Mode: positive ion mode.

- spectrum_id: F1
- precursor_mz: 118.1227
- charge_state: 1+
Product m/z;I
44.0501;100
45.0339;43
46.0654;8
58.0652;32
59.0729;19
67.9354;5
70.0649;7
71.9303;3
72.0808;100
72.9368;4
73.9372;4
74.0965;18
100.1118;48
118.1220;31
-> C6H15NO, seen as [M+H]+. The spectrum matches N,N-Diethylethanolamine, CCN(CC)CCO (MSI level 2). Regioisomers cannot be ruled out by MS2. Compound class: Organic nitrogen compounds / Organonitrogen compounds. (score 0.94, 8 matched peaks).
Peaks:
  44.0501 = C2H6N+
  45.0339 = C2H5O+
  46.0654 = C2H8N+
  58.0652 = C3H8N+
  70.0649 = C4H8N+
  72.0808 = C4H10N+
  74.0965 = C4H12N+
  100.1118 = C6H14N+
  118.1220 = precursor

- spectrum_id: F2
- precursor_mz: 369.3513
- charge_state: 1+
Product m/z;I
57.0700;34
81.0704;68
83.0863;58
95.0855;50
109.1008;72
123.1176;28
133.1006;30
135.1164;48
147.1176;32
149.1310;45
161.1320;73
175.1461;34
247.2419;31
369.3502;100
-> Ion formula C27H45+; adduct and structure open. Likely class: Steroids and steroid derivatives.
Peaks:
  57.0700 = C4H9+
  81.0704 = C6H9+
  83.0863 = C6H11+
  95.0855 = C7H11+
  109.1008 = C8H13+
  133.1006 = C10H13+
  135.1164 = C10H15+
  161.1320 = C12H17+
  247.2419 = C18H31+
  369.3502 = precursor

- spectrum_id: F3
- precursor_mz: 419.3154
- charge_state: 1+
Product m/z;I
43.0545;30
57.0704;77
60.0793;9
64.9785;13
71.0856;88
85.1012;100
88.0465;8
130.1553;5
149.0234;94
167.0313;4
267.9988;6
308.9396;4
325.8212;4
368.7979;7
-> Neutral formula C26H42O4 ([M+H]+); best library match Bis(3,5,5-trimethylhexyl) phthalate, SMILES CC(CCOC(=O)c1ccccc1C(=O)OCCC(C)CC(C)(C)C)CC(C)(C)C. No standard was run, so an isomer is possible. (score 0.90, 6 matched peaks).
Peaks:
  43.0545 = C3H7+
  57.0704 = C4H9+
  71.0856 = C5H11+
  85.1012 = C6H13+
  149.0234 = C8H5O3+

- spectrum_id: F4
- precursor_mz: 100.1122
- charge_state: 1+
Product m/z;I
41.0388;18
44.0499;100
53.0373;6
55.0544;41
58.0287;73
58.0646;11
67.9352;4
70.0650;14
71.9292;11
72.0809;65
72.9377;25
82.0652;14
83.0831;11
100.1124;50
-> Likely formula C6H13N ([M+H]+, ion C6H14N+).
Peaks:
  41.0388 = C3H5+
  44.0499 = C2H6N+
  55.0544 = C4H7+
  58.0646 = C3H8N+
  70.0650 = C4H8N+
  72.0809 = C4H10N+
  100.1124 = precursor
Possible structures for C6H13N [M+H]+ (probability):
  CC1CCCCN1, p=0.13
  Cyclohexylamine, NC1CCCCC1, p=0.06
  2,5-dimethylpyrrolidine, CC1CCC(C)N1, p=0.03
  other, p=0.78

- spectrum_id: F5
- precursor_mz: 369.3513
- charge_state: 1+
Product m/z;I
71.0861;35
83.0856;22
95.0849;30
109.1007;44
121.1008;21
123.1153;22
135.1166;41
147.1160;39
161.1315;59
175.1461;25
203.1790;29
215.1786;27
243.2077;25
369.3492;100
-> Ion formula C27H45+; adduct and structure open. Likely class: Steroids and steroid derivatives.
Peaks:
  71.0861 = C5H11+
  83.0856 = C6H11+
  95.0849 = C7H11+
  109.1007 = C8H13+
  121.1008 = C9H13+
  135.1166 = C10H15+
  147.1160 = C11H15+
  161.1315 = C12H17+
  203.1790 = C15H23+
  215.1786 = C16H23+
  369.3492 = precursor

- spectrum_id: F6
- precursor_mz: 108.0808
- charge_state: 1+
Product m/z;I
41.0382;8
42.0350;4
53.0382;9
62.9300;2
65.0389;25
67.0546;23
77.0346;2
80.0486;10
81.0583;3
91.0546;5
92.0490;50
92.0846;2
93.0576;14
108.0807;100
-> C7H9N, seen as [M+H]+. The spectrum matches 2,6-Dimethylpyridine, Cc1cccc(C)n1 (MSI level 2). Belongs to Organoheterocyclic compounds > Pyridines and derivatives. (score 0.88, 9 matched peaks).
Peaks:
  41.0382 = C3H5+
  65.0389 = C5H5+
  67.0546 = C5H7+
  80.0486 = C5H6N+
  92.0490 = C6H6N+
  93.0576 = C6H7N+•
  108.0807 = precursor

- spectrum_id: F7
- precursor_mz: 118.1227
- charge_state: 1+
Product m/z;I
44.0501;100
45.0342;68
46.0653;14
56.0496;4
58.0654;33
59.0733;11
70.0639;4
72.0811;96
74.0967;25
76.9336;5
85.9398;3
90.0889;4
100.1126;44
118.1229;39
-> [M+H]+ of N,N-Diethylethanolamine (C6H15NO); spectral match. CCN(CC)CCO. Compound class: Organic nitrogen compounds > Organonitrogen compounds. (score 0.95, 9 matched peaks).
Peaks:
  44.0501 = C2H6N+
  45.0342 = C2H5O+
  46.0653 = C2H8N+
  56.0496 = C3H6N+
  58.0654 = C3H8N+
  72.0811 = C4H10N+
  74.0967 = C4H12N+
  100.1126 = C6H14N+
  118.1229 = precursor

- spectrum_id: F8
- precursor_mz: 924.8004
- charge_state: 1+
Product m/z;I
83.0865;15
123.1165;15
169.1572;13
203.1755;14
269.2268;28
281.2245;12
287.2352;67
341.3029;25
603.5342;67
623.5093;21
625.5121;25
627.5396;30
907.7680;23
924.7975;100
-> Ion formula C59H106NO6+; adduct and structure open. Likely class: Glycerolipids.
Peaks:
  123.1165 = C9H15+
  269.2268 = C20H29+
  281.2245 = C21H29+
  287.2352 = C20H31O+
  341.3029 = C21H41O3+
  603.5342 = C39H71O4+
  623.5093 = C37H69NO6+•
  924.7975 = precursor

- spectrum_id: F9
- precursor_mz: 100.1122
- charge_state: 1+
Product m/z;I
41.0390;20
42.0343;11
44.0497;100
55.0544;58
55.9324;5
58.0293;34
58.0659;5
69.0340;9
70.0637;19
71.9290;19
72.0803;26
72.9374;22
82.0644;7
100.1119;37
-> Likely formula C6H13N ([M+H]+, ion C6H14N+).
Peaks:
  41.0390 = C3H5+
  42.0343 = C2H4N+
  44.0497 = C2H6N+
  55.0544 = C4H7+
  58.0659 = C3H8N+
  72.0803 = C4H10N+
  100.1119 = precursor
Possible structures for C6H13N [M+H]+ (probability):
  CC1CCCCN1, p=0.13
  Cyclohexylamine, NC1CCCCC1, p=0.06
  2,5-dimethylpyrrolidine, CC1CCC(C)N1, p=0.03
  other, p=0.78

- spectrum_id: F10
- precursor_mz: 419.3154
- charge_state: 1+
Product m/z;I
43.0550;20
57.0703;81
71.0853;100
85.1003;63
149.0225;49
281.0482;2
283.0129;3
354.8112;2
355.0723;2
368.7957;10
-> Level 2: Bis(3,5,5-trimethylhexyl) phthalate | C26H42O4 | [M+H]+ | CC(CCOC(=O)c1ccccc1C(=O)OCCC(C)CC(C)(C)C)CC(C)(C)C The isomer Maxacalcitol (C=C1C(=CC=C2CCCC3(C)C2CCC3C(C)OCCC(C)(C)O)CC(O)CC1O) fits about as well. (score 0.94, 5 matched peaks).
Peaks:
  43.0550 = C3H7+
  57.0703 = C4H9+
  71.0853 = C5H11+
  85.1003 = C6H13+
  149.0225 = C8H5O3+

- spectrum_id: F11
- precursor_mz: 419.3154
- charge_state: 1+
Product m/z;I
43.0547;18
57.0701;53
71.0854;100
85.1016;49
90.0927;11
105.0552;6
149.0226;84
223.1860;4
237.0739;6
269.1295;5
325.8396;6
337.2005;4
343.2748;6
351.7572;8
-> [M+H]+, C26H42O4, CC(CCOC(=O)c1ccccc1C(=O)OCCC(C)CC(C)(C)C)CC(C)(C)C, Bis(3,5,5-trimethylhexyl) phthalate [level 2] Ambiguous: Maxacalcitol (C=C1C(=CC=C2CCCC3(C)C2CCC3C(C)OCCC(C)(C)O)CC(O)CC1O) fits too. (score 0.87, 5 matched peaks).
Peaks:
  43.0547 = C3H7+
  57.0701 = C4H9+
  71.0854 = C5H11+
  85.1016 = C6H13+
  149.0226 = C8H5O3+

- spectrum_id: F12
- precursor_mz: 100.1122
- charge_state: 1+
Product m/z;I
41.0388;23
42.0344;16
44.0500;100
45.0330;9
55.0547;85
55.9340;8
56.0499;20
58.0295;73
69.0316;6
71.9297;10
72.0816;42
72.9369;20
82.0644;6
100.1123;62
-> Likely formula C6H13N ([M+H]+, ion C6H14N+).
Peaks:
  41.0388 = C3H5+
  42.0344 = C2H4N+
  44.0500 = C2H6N+
  55.0547 = C4H7+
  56.0499 = C3H6N+
  100.1123 = precursor
Possible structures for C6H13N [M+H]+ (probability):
  CC1CCCCN1, p=0.13
  Cyclohexylamine, NC1CCCCC1, p=0.06
  2,5-dimethylpyrrolidine, CC1CCC(C)N1, p=0.03
  other, p=0.78

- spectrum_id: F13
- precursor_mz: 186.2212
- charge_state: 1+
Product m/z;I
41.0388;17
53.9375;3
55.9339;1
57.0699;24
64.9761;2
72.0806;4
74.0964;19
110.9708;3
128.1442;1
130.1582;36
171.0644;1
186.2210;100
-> Ion formula C12H28N+; adduct and structure open. Likely class: Organonitrogen compounds.
Peaks:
  41.0388 = C3H5+
  57.0699 = C4H9+
  72.0806 = C4H10N+
  74.0964 = C4H12N+
  130.1582 = C8H20N+
  186.2210 = precursor

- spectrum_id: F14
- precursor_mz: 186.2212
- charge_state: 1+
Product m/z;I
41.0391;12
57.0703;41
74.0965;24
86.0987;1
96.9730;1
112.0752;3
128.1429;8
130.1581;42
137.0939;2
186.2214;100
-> Putatively Tributylamine (C12H27N, [M+H]+): CCCCN(CCCC)CCCC. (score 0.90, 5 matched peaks).
Peaks:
  57.0703 = C4H9+ (piece *CCCC)
  74.0965 = C4H12N+
  128.1429 = C8H18N+ (piece *N(CCCC)CCCC)
  130.1581 = C8H20N+ (piece *N(CCCC)CCCC)
  186.2214 = precursor

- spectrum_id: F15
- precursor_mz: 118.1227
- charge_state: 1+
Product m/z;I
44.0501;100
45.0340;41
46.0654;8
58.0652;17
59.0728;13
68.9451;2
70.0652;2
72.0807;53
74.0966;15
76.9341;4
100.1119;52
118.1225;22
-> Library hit: N,N-Diethylethanolamine; C6H15NO; [M+H]+; CCN(CC)CCO. Stereochemistry is not determined. Compound class: Organonitrogen compounds. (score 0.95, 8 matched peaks).
Peaks:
  44.0501 = C2H6N+
  45.0340 = C2H5O+
  46.0654 = C2H8N+
  58.0652 = C3H8N+
  70.0652 = C4H8N+
  72.0807 = C4H10N+
  74.0966 = C4H12N+
  100.1119 = C6H14N+
  118.1225 = precursor

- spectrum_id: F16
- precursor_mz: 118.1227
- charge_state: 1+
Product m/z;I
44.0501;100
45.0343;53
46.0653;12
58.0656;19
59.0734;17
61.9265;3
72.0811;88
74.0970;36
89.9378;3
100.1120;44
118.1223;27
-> Level 2: N,N-Diethylethanolamine | C6H15NO | [M+H]+ | CCN(CC)CCO No standard was run, so an isomer is possible. (Organic nitrogen compounds > Organonitrogen compounds). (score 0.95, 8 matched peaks).
Peaks:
  44.0501 = C2H6N+
  45.0343 = C2H5O+
  46.0653 = C2H8N+
  58.0656 = C3H8N+
  72.0811 = C4H10N+
  74.0970 = C4H12N+
  100.1120 = C6H14N+
  118.1223 = precursor

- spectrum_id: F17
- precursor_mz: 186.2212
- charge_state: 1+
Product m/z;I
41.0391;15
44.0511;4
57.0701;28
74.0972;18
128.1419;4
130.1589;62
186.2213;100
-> Ion formula C12H28N+; adduct and structure open. Likely class: Organonitrogen compounds.
Peaks:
  41.0391 = C3H5+
  57.0701 = C4H9+
  74.0972 = C4H12N+
  130.1589 = C8H20N+
  186.2213 = precursor

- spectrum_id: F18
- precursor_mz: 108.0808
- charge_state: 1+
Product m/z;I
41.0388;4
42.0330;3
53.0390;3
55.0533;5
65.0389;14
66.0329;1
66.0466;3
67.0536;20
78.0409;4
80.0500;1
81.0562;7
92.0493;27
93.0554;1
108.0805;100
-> Tentative: 2,6-Dimethylpyridine (C7H9N, [M+H]+), Cc1cccc(C)n1, or a close isomer. (Organoheterocyclic compounds > Pyridines and derivatives). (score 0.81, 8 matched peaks).
Peaks:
  41.0388 = C3H5+
  42.0330 = C2H4N+
  65.0389 = C5H5+
  67.0536 = C5H7+
  80.0500 = C5H6N+
  92.0493 = C6H6N+
  108.0805 = precursor

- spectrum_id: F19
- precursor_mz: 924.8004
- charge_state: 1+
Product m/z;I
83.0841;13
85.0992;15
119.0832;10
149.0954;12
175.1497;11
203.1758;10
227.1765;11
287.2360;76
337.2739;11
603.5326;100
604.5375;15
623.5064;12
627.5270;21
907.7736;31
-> Ion formula probably C59H106NO6+.
Peaks:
  149.0954 = C10H13O+
  287.2360 = C20H31O+
  337.2739 = C21H37O3+
  603.5326 = C39H71O4+
  907.7736 = C59H103O6+

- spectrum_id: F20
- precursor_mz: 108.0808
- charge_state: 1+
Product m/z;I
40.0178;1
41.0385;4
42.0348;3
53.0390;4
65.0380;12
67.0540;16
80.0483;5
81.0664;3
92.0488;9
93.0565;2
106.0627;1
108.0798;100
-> [M+H]+ of 2,6-Dimethylpyridine (C7H9N); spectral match. Cc1cccc(C)n1 A positional isomer or stereoisomer could give the same spectrum. Compound class: Organoheterocyclic compounds > Pyridines and derivatives. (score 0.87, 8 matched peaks).
Peaks:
  41.0385 = C3H5+
  65.0380 = C5H5+
  67.0540 = C5H7+
  80.0483 = C5H6N+
  92.0488 = C6H6N+
  93.0565 = C6H7N+•
  108.0798 = precursor

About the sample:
Sample origin: Homo sapiens
Acquired on: 6545 Q-TOF LC/MS
Study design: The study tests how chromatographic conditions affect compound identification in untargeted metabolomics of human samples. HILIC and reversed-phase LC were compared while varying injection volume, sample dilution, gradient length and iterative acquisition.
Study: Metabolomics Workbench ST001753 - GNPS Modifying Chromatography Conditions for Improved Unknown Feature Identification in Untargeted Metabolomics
Keywords: GNPS
MassIVE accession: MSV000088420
